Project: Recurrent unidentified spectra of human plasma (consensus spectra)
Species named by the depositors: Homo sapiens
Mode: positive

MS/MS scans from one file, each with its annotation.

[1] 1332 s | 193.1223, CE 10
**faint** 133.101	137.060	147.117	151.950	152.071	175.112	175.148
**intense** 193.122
Ion formula C12H17O2+; adduct and structure open. (p = 0.97).
Chance of each structure for C12H16O2 [M+H]+: 8% 1-(2-hydroxy-4-methylphenyl)pentan-1-one, CCCCC(=O)c1ccc(C)cc1O; 6% 7a-ethenyl-4,4-dimethyl-6,7-dihydro-5H-1-benzofuran-2-one, C=CC12CCCC(C)(C)C1=CC(=O)O2; 3% 3,3-dimethyl-4,7,8,8a-tetrahydro-2H-naphthalene-1,6-dione, CC1(C)CC(=O)C2CCC(=O)C=C2C1; 83% not listed
Fragment ions: 133.101 C10H13+ loss of C2H4O2; 137.060 C8H9O2+ loss of C4H8; 147.117 C11H15+ loss of CH2O2; 175.112 C12H15O+ loss of H2O; 193.122 C12H17O2+ (precursor)

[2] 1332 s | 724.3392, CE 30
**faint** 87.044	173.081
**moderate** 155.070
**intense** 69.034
Likely formula C32H50O17 ([M+NH4]+, ion C32H54NO17+). (p = 0.96).
Chance of each structure for C32H50O17 [M+NH4]+: 23% CC(O)CC(=O)OC(C)CC(=O)OC(C)CC(=O)OC(C)CC(=O)OC(C)CC(=O)OC(C)CC(=O)OC(C)CC(=O)OC(C)CC(=O)O (in silico); 77% not listed
Fragment ions: 69.034 C4H5O+; 87.044 C4H7O2+; 155.070 C8H11O3+; 173.081 C8H13O4+

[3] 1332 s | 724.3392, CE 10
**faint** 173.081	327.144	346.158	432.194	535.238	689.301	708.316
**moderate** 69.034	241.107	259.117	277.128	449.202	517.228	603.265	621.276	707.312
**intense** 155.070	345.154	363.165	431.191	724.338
Likely formula C32H50O17 ([M+NH4]+, ion C32H54NO17+). (p = 0.93).
Chance of each structure for C32H50O17 [M+NH4]+: 22% CC(O)CC(=O)OC(C)CC(=O)OC(C)CC(=O)OC(C)CC(=O)OC(C)CC(=O)OC(C)CC(=O)OC(C)CC(=O)OC(C)CC(=O)O (in silico); 78% not listed
Fragment ions: 69.034 C4H5O+; 155.070 C8H11O3+; 173.081 C8H13O4+; 241.107 C12H17O5+; 259.117 C12H19O6+; 277.128 C12H21O7+; 327.144 C16H23O7+; 345.154 C16H25O8+; 363.165 C16H27O9+; 431.191 C20H31O10+; 449.202 C20H33O11+; 517.228 C24H37O12+; 535.238 C24H39O13+; 603.265 C28H43O14+; 621.276 C28H45O15+; 689.301 C32H49O16+ loss of H2O + NH3; 707.312 C32H51O17+ loss of NH3; 724.338 C32H54NO17+ (precursor)

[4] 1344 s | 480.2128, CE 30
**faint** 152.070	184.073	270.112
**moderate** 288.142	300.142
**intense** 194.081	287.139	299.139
Likely formula C26H29N3O6 ([M+H]+, ion C26H30N3O6+). Likely class: Tetrapyrroles and derivatives. (p = 0.95).
Chance of each structure for C26H29N3O6 [M+H]+: 22% C=CC1=C(C)C(=Cc2[nH]c(Cc3[nH]c(C=O)c(C)c3CCC(=O)O)c(CCC(=O)O)c2C)NC1=O; 18% C=CC1=C(C)C(=O)NC1=Cc1[nH]c(Cc2[nH]c(C=O)c(C)c2CCC(=O)O)c(CCC(=O)O)c1C; 60% not listed
Fragment ions: 152.070 C8H10NO2+; 194.081 C10H12NO3+; 270.112 C16H16NO3+; 287.139 C16H19N2O3+; 299.139 C17H19N2O3+

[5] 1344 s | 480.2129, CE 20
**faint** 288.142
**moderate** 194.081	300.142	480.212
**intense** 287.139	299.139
Likely formula C26H29N3O6 ([M+H]+, ion C26H30N3O6+). (p = 0.94).
Chance of each structure for C26H29N3O6 [M+H]+: 22% C=CC1=C(C)C(=Cc2[nH]c(Cc3[nH]c(C=O)c(C)c3CCC(=O)O)c(CCC(=O)O)c2C)NC1=O; 18% C=CC1=C(C)C(=O)NC1=Cc1[nH]c(Cc2[nH]c(C=O)c(C)c2CCC(=O)O)c(CCC(=O)O)c1C; 60% not listed
Fragment ions: 194.081 C10H12NO3+; 287.139 C16H19N2O3+; 299.139 C17H19N2O3+; 480.212 C26H30N3O6+ (precursor)

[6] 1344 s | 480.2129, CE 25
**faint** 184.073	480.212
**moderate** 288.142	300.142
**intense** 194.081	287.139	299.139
Likely formula C26H29N3O6 ([M+H]+, ion C26H30N3O6+). (p = 0.95).
Chance of each structure for C26H29N3O6 [M+H]+: 22% C=CC1=C(C)C(=Cc2[nH]c(Cc3[nH]c(C=O)c(C)c3CCC(=O)O)c(CCC(=O)O)c2C)NC1=O; 18% C=CC1=C(C)C(=O)NC1=Cc1[nH]c(Cc2[nH]c(C=O)c(C)c2CCC(=O)O)c(CCC(=O)O)c1C; 60% not listed
Fragment ions: 194.081 C10H12NO3+; 287.139 C16H19N2O3+; 299.139 C17H19N2O3+; 480.212 C26H30N3O6+ (precursor)

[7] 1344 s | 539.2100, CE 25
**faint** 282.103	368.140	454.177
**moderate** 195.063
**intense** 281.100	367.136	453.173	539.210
Ion formula C24H36NaO12+; adduct and structure open. (p = 1.00).
Fragment ions: 195.063 C8H12NaO4+; 281.100 C12H18NaO6+; 367.136 C16H24NaO8+; 453.173 C20H30NaO10+ loss of C4H6O2; 539.210 C24H36NaO12+ (precursor)

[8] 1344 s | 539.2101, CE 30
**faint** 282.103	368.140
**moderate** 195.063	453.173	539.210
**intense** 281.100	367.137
Ion formula C24H36NaO12+; adduct and structure open. (p = 1.00).
Fragment ions: 195.063 C8H12NaO4+; 281.100 C12H18NaO6+; 367.137 C16H24NaO8+; 453.173 C20H30NaO10+ loss of C4H6O2; 539.210 C24H36NaO12+ (precursor)

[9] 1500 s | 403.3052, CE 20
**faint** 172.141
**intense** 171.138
Ion formula C22H43O6+; adduct and structure open. (p = 0.93).
Chance of each structure for C22H42O6 [M+H]+: 10% Triethylene glycol bis(2-ethylhexanoate), CCCCC(CC)C(=O)OCCOCCOCCOC(=O)C(CC)CCCC; 4% Span 40, CCCCCCCCCCCCCCCC(=O)OCC(O)C1OCC(O)C1O; 86% not listed
Fragment ions: 171.138 C10H19O2+

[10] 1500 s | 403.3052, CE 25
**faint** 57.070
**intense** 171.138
Ion formula C22H43O6+; adduct and structure open. (p = 0.93).
Chance of each structure for C22H42O6 [M+H]+: 10% Triethylene glycol bis(2-ethylhexanoate), CCCCC(CC)C(=O)OCCOCCOCCOC(=O)C(CC)CCCC; 4% Span 40, CCCCCCCCCCCCCCCC(=O)OCC(O)C1OCC(O)C1O; 86% not listed
Fragment ions: 57.070 C4H9+; 171.138 C10H19O2+

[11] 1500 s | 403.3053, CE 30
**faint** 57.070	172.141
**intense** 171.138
Ion formula C22H43O6+; adduct and structure open. (p = 1.00).
Chance of each structure for C22H42O6 [M+H]+: 46% Triethylene glycol bis(2-ethylhexanoate), CCCCC(CC)C(=O)OCCOCCOCCOC(=O)C(CC)CCCC; 3% CCCCC(CC)C(=O)OC(C)OCCOC(C)OC(=O)C(CC)CCCC; 3% Span 40, CCCCCCCCCCCCCCCC(=O)OCC(O)C1OCC(O)C1O; 3% CCCC(CCC)C(=O)OCCOCCOCCOC(=O)C(CCC)CCC (in silico); 45% not listed
Fragment ions: 57.070 C4H9+; 171.138 C10H19O2+

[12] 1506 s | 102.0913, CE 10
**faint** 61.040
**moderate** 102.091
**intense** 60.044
Ion formula C5H12NO+; adduct and structure open. (p = 1.00).
Fragment ions: 60.044 C2H6NO+ loss of C3H6; 102.091 C5H12NO+ (precursor)

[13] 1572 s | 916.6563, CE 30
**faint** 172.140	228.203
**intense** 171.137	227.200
Likely formula C46H90O16 ([M+NH4]+, ion C46H94NO16+). (p = 0.96).
Chance of each structure for C46H90O16 [M+NH4]+: 22% CCCCCCCCCCCC(=O)OCCOCCOCCOCCOCCOCCOCCOCCOCCOCCOCCOCCOCCOC(=O)CCCCCCC (in silico); 78% not listed
Fragment ions: 171.137 C10H19O2+; 227.200 C14H27O2+

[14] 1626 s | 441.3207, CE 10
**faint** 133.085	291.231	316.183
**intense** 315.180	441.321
Likely formula C25H44O6 ([M+H]+, ion C25H45O6+). Likely class: Benzene and substituted derivatives. (p = 0.95).
Chance of each structure for C25H44O6 [M+H]+: 34% CCCCCCC(C)(C)c1ccc(OCCOCCOCCOCCOCCO)cc1; 18% CCCCCCCCCc1ccc(OCCOCCOCCOCCOCCO)cc1; 48% not listed
Fragment ions: 291.231 C19H31O2+; 315.180 C16H27O6+; 441.321 C25H45O6+ (precursor)

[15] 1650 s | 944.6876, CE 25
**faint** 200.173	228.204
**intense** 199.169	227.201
Likely formula C48H94O16 ([M+NH4]+, ion C48H98NO16+). (p = 0.92).
Chance of each structure for C48H94O16 [M+NH4]+: 22% CCCCCCCCCCCC(=O)OCCOCCOCCOCCOCCOCCOCCOCCOCCOCCOCCOCCOCCOC(=O)CCCCCCCCC (in silico); 78% not listed
Fragment ions: 199.169 C12H23O2+; 227.201 C14H27O2+

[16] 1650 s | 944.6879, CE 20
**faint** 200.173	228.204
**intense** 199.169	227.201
Likely formula C48H94O16 ([M+NH4]+, ion C48H98NO16+). Likely class: Glycerolipids. (p = 0.92).
Chance of each structure for C48H94O16 [M+NH4]+: 22% CCCCCCCCCCCC(=O)OCCOCCOCCOCCOCCOCCOCCOCCOCCOCCOCCOCCOCCOC(=O)CCCCCCCCC (in silico); 78% not listed
Fragment ions: 199.169 C12H23O2+; 227.201 C14H27O2+

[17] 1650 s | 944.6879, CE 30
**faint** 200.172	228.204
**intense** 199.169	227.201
Likely formula C48H94O16 ([M+NH4]+, ion C48H98NO16+). (p = 0.92).
Chance of each structure for C48H94O16 [M+NH4]+: 22% CCCCCCCCCCCC(=O)OCCOCCOCCOCCOCCOCCOCCOCCOCCOCCOCCOCCOCCOC(=O)CCCCCCCCC (in silico); 78% not listed
Fragment ions: 199.169 C12H23O2+; 227.201 C14H27O2+

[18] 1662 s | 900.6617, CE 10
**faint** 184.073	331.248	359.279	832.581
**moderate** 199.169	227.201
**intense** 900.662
Likely formula C46H90O15 ([M+NH4]+, ion C46H94NO15+). (p = 0.92).
Chance of each structure for C46H90O15 [M+NH4]+: 48% CCCCCCCCCCCC(=O)OCCOCCOCCOCCOCCOCCOCCOCCOCCOCCOCCOCCOC(=O)CCCCCCCCC; 8% CCCCCCCCCCCCCC(=O)OCCOCCOCCOCCOCCOCCOCCOCCOCCOCCOCCOCCOC(=O)CCCCCCC (in silico); 44% not listed
Fragment ions: 199.169 C12H23O2+; 227.201 C14H27O2+; 331.248 C18H35O5+; 359.279 C20H39O5+; 900.662 C46H94NO15+ (precursor)

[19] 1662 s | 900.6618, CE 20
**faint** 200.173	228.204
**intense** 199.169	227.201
Likely formula C46H90O15 ([M+NH4]+, ion C46H94NO15+). (p = 0.93).
Chance of each structure for C46H90O15 [M+NH4]+: 48% CCCCCCCCCCCC(=O)OCCOCCOCCOCCOCCOCCOCCOCCOCCOCCOCCOCCOC(=O)CCCCCCCCC; 8% CCCCCCCCCCCCCC(=O)OCCOCCOCCOCCOCCOCCOCCOCCOCCOCCOCCOCCOC(=O)CCCCCCC (in silico); 44% not listed
Fragment ions: 199.169 C12H23O2+; 227.201 C14H27O2+

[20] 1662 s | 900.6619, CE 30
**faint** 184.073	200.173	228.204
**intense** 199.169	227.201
Likely formula C46H90O15 ([M+NH4]+, ion C46H94NO15+). Likely class: Glycerolipids. (p = 0.94).
Chance of each structure for C46H90O15 [M+NH4]+: 48% CCCCCCCCCCCC(=O)OCCOCCOCCOCCOCCOCCOCCOCCOCCOCCOCCOCCOC(=O)CCCCCCCCC; 8% CCCCCCCCCCCCCC(=O)OCCOCCOCCOCCOCCOCCOCCOCCOCCOCCOCCOCCOC(=O)CCCCCCC (in silico); 44% not listed
Fragment ions: 199.169 C12H23O2+; 227.201 C14H27O2+
